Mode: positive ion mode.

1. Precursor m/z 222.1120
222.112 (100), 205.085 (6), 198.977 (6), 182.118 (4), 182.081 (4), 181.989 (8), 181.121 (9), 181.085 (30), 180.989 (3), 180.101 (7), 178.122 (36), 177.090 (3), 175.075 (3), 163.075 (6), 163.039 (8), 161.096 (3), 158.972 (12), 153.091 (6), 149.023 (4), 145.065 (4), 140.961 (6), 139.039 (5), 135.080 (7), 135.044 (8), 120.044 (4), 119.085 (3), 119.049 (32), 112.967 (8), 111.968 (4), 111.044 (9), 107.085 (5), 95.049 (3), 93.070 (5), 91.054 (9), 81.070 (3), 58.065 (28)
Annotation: Composition C12H16NO3+; not identified further. Retention 7.7 min.
Peak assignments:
- m/z 58.065 C3H8N+
- m/z 81.070 C6H9+
- m/z 91.054 C7H7+
- m/z 93.070 C7H9+
- m/z 95.049 C6H7O+
- m/z 107.085 C8H11+
- m/z 111.044 C6H7O2+
- m/z 119.049 C8H7O+
- m/z 119.085 C9H11+
- m/z 120.044 C7H6NO+
- m/z 135.044 C8H7O2+
- m/z 135.080 C9H11O+
- m/z 139.039 C7H7O3+
- m/z 145.065 C10H9O+
- m/z 149.023 C8H5O3+
- m/z 153.091 C9H13O2+
- m/z 161.096 C11H13O+
- m/z 163.039 C9H7O3+
- m/z 163.075 C10H11O2+
- m/z 175.075 C11H11O2+
- m/z 177.090 C11H13O2+
- m/z 178.122 C11H16NO+
- m/z 180.101 C10H14NO2+
- m/z 181.085 C10H13O3+
- m/z 182.081 C9H12NO3+
- m/z 205.085 C12H13O3+
- m/z 222.112 C12H16NO3+ (precursor)

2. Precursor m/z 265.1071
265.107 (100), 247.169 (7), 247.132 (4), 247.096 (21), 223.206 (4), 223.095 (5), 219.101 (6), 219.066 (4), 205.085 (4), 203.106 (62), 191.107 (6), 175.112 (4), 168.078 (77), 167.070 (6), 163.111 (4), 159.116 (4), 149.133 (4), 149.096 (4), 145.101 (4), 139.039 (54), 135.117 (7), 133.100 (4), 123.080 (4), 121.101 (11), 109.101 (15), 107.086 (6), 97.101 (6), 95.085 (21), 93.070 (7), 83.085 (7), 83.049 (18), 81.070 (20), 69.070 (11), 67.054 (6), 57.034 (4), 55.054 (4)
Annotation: Composition C14H17O5+; not identified further. Retention 7.7 min.
Peak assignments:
- m/z 55.054 C4H7+
- m/z 57.034 C3H5O+
- m/z 67.054 C5H7+
- m/z 69.070 C5H9+
- m/z 81.070 C6H9+
- m/z 83.049 C5H7O+
- m/z 83.085 C6H11+
- m/z 93.070 C7H9+
- m/z 95.085 C7H11+
- m/z 97.101 C7H13+
- m/z 107.086 C8H11+
- m/z 109.101 C8H13+
- m/z 121.101 C9H13+
- m/z 123.080 C8H11O+
- m/z 133.100 C10H13+
- m/z 135.117 C10H15+
- m/z 139.039 C7H7O3+
- m/z 145.101 C11H13+
- m/z 149.096 C10H13O+
- m/z 149.133 C11H17+
- m/z 159.116 C12H15+
- m/z 163.111 C11H15O+
- m/z 167.070 C9H11O3+
- m/z 168.078 C9H12O3+•
- m/z 175.112 C12H15O+
- m/z 191.107 C12H15O2+
- m/z 203.106 C13H15O2+
- m/z 205.085 C12H13O3+
- m/z 219.101 C13H15O3+
- m/z 223.095 C12H15O4+
- m/z 247.096 C14H15O4+
- m/z 265.107 C14H17O5+ (precursor)

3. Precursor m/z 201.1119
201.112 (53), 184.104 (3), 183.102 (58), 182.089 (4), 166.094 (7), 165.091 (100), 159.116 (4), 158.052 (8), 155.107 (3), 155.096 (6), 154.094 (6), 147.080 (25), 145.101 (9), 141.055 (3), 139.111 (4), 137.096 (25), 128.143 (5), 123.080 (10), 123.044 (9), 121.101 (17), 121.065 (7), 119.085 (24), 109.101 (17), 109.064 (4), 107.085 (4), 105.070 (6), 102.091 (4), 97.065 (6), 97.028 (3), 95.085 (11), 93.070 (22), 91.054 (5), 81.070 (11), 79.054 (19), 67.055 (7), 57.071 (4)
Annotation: Composition C10H17O4+; not identified further. Retention 7.8 min.
Peak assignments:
- m/z 67.055 C5H7+
- m/z 79.054 C6H7+
- m/z 81.070 C6H9+
- m/z 91.054 C7H7+
- m/z 93.070 C7H9+
- m/z 95.085 C7H11+
- m/z 97.065 C6H9O+
- m/z 105.070 C8H9+
- m/z 109.101 C8H13+
- m/z 119.085 C9H11+
- m/z 121.065 C8H9O+
- m/z 121.101 C9H13+
- m/z 123.044 C7H7O2+
- m/z 123.080 C8H11O+
- m/z 137.096 C9H13O+
- m/z 147.080 C10H11O+
- m/z 165.091 C10H13O2+
- m/z 183.102 C10H15O3+
- m/z 201.112 C10H17O4+ (precursor)

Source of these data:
Mass spectrometer: Q Exactive
Study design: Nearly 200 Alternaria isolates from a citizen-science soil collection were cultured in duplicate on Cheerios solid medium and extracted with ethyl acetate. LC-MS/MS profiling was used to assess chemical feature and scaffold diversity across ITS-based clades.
Material: altertoxin II
Method: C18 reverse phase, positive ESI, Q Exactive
Extract: ethyl acetate
Run type: standard
Project: Chemical and Genetic Fungal Diversity
